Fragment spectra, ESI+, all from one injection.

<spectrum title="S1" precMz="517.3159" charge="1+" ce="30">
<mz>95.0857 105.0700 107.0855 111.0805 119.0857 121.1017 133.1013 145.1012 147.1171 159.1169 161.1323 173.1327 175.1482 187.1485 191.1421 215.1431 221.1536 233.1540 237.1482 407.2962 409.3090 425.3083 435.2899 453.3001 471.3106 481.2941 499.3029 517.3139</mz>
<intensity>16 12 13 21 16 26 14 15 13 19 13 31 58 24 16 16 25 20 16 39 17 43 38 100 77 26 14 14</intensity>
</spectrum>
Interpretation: The ion is C30H45O7+. (p = 1.00). Retention time: 880 s.

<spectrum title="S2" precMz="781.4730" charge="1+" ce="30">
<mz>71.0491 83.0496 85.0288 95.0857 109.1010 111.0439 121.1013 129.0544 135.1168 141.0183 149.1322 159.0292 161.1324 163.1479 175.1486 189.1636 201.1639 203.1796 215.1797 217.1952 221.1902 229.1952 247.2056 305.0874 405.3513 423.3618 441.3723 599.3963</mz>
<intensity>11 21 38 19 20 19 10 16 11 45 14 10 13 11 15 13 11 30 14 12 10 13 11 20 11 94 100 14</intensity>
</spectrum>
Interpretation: Ion C42H69O13+, likely [M+H]+ of C42H68O13; structure open. Likely class: Prenol lipids. (p = 0.97). Retention time: 888 s.

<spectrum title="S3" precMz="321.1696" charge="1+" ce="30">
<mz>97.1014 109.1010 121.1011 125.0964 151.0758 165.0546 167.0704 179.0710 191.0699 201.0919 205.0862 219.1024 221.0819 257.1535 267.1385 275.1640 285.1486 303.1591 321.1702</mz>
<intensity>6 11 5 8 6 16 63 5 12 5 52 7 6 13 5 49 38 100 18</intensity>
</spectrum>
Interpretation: The ion is C18H25O5+. (p = 0.93). Retention time: 882 s.

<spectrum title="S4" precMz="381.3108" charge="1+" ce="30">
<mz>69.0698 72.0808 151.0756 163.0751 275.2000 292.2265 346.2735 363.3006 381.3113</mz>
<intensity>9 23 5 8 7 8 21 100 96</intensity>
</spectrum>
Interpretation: The ion is C22H41N2O3+. (p = 0.99). Retention time: 892 s.

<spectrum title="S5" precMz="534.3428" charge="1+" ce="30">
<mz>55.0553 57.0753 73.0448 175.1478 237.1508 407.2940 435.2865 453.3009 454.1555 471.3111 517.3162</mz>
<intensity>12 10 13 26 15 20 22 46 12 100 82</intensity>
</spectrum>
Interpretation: Ion C30H48NO7+, likely [M+NH4]+ of C30H44O7; structure open. (p = 0.97). Retention time: 881 s.

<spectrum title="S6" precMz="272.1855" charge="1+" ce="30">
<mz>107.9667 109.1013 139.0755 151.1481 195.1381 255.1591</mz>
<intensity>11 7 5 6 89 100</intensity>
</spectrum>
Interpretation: The ion is C14H26NO4+. (p = 1.00). Retention time: 886 s.

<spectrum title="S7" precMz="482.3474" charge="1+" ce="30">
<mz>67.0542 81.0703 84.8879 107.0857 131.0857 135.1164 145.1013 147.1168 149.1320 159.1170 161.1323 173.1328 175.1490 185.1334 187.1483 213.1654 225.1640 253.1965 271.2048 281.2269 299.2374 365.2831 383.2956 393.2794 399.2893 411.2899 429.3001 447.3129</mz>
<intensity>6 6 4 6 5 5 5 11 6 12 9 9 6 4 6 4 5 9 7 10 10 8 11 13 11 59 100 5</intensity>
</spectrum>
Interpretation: Ion C27H48NO6+, likely [M+NH4]+ of C27H44O6; structure open. Likely class: Steroids and steroid derivatives. (p = 0.98). Retention time: 880 s.

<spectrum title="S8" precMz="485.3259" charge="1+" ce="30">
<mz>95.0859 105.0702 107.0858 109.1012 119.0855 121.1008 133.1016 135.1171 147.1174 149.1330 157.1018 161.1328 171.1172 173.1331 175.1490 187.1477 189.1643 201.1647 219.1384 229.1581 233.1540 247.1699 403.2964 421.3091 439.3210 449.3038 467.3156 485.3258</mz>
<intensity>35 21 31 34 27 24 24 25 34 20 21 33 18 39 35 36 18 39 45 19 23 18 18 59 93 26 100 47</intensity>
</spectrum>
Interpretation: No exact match. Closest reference: Asiatic Acid, CC1CCC2(C(=O)O)CCC3(C)C(=CCC4C5(C)CC(O)C(O)C(C)(CO)C5CCC43C)C2C1C ([M+H-H2O]+ 471.3469), shifted by +13.9793 (+O -H2). (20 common, 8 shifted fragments) Ion formula C30H45O5+. The link is tentative. Retention time: 893 s.

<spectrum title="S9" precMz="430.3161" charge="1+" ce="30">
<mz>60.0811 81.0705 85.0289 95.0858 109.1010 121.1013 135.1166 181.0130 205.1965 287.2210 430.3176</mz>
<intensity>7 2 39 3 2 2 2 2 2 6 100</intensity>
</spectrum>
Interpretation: acylcarnitine; CAR 16:1;O2; C23H43NO6; [M+H]+. The places of the oxygens and of any double bond are not determined. Retention time: 883 s.

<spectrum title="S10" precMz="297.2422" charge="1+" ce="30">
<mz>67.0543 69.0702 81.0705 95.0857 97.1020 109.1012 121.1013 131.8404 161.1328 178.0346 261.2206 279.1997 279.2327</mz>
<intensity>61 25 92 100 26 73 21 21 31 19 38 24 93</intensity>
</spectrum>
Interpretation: The ion is C18H33O3+. (p = 1.00). Retention time: 879 s.

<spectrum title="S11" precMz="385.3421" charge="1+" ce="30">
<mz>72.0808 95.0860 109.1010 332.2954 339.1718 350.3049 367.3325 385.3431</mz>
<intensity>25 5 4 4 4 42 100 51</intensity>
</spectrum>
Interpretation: Ion C22H45N2O3+, likely [M+H]+ of C22H44N2O3; structure open. (p = 0.94). Retention time: 892 s.

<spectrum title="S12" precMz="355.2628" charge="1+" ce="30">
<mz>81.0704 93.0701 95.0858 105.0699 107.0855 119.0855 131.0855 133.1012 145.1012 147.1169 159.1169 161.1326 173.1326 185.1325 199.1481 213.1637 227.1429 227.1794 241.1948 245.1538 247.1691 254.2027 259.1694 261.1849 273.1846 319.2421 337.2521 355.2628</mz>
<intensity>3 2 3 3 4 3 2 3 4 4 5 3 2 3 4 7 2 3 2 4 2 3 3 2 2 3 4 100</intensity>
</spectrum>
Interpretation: The ion is C24H35O2+. Likely class: Steroids and steroid derivatives. Possibly formed in the source. (p = 1.00). Retention time: 895 s.

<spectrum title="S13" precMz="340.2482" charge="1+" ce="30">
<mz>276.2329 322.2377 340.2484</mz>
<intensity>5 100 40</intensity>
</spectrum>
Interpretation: Ion C19H34NO4+, likely [M+H]+ of C19H33NO4; structure open. (p = 0.90). Retention time: 879 s.

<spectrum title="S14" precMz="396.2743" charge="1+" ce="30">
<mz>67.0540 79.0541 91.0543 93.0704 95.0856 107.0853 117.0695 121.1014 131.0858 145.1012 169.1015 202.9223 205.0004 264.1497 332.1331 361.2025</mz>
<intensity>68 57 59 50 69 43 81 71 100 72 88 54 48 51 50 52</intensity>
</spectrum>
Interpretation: Ion formula probably C22H38NO5+. (p = 0.83). Retention time: 883 s.

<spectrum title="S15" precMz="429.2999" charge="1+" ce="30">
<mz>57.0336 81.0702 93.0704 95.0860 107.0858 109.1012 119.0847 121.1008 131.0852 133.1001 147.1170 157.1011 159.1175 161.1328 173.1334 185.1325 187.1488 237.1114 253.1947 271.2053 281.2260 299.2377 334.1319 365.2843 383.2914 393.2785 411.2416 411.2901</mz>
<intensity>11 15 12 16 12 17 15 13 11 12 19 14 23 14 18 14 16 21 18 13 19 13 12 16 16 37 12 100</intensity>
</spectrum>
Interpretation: The ion is C27H41O4+. (p = 1.00). Retention time: 881 s.

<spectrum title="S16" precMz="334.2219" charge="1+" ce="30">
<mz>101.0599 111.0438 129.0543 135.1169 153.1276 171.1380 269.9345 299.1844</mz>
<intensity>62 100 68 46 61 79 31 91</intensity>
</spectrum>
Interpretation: Ion C16H32NO6+, likely [M+NH4]+ of C16H28O6; structure open. (p = 0.94). Retention time: 884 s.
Chance of each structure for C16H28O6 [M+NH4]+: 0.17 O=C(O)CCCCCCCCCOC(=O)CCCCC(=O)O (in silico) | 0.83 other

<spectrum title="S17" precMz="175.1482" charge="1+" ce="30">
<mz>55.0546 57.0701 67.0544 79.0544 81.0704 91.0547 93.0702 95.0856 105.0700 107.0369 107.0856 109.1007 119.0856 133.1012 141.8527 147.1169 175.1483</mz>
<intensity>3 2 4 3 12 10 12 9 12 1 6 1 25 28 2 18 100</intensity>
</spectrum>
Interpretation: The ion is C13H19+. (p = 1.00). Retention time: 878 s.

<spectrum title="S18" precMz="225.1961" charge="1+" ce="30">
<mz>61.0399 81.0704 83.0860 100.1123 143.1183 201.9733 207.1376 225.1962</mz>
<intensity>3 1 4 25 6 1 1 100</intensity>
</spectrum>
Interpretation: Best structure, with high confidence: Dicyclohexylurea, O=C(NC1CCCCC1)NC1CCCCC1 (C13H24N2O, [M+H]+). Likely class: Organic carbonic acids and derivatives. (p = 0.97). Retention time: 880 s.
Chance of each structure for C13H24N2O [M+H]+: 0.97 Dicyclohexylurea, O=C(NC1CCCCC1)NC1CCCCC1 | 0.03 other

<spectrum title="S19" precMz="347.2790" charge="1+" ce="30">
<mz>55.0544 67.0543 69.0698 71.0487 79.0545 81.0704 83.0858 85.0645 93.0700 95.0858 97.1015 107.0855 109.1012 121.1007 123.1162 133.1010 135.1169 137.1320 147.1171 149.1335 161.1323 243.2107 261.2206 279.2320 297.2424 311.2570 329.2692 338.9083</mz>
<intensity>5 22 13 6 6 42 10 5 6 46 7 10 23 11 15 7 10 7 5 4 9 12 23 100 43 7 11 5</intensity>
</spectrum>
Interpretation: Ion C19H39O5+, likely [M+H]+ of C19H38O5; structure open. Likely class: Fatty Acyls. (p = 0.99). Retention time: 884 s.
Chance of each structure for C19H38O5 [M+H]+: 0.05 9,18-dihydroxy-10-methoxyoctadecanoic acid, COC(CCCCCCCCO)C(O)CCCCCCCC(=O)O | 0.05 10,18-dihydroxy-9-methoxyoctadecanoic acid, COC(CCCCCCCC(=O)O)C(O)CCCCCCCCO | 0.03 methyl 9,10,18-trihydroxyoctadecanoate, COC(=O)CCCCCCCC(O)C(O)CCCCCCCCO | 0.87 other

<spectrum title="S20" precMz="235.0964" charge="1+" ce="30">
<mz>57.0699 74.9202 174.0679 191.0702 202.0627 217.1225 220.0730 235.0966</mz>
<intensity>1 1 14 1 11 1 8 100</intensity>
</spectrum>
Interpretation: Ion C13H15O4+, likely [M+H]+ of C13H14O4; structure open. (p = 0.99). Retention time: 882 s.

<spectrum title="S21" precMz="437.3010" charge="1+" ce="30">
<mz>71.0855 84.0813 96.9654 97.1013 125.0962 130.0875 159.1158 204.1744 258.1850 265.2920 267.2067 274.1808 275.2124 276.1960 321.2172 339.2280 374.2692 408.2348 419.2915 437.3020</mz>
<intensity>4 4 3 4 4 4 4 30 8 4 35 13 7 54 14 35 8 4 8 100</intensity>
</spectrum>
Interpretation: The ion is C24H41N2O5+. (p = 0.93). Retention time: 889 s.

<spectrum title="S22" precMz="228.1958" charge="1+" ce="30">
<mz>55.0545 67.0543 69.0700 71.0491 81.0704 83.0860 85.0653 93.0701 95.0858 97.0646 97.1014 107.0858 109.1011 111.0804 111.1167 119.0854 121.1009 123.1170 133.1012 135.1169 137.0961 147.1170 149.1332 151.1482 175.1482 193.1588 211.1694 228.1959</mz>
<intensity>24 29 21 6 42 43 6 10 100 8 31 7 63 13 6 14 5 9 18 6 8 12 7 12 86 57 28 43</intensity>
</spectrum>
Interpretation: The ion is C13H26NO2+. (p = 1.00). Retention time: 877 s.

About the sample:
Acquired on: Thermo Q Exactive Orbitrap
Run type: pooled QC
Sample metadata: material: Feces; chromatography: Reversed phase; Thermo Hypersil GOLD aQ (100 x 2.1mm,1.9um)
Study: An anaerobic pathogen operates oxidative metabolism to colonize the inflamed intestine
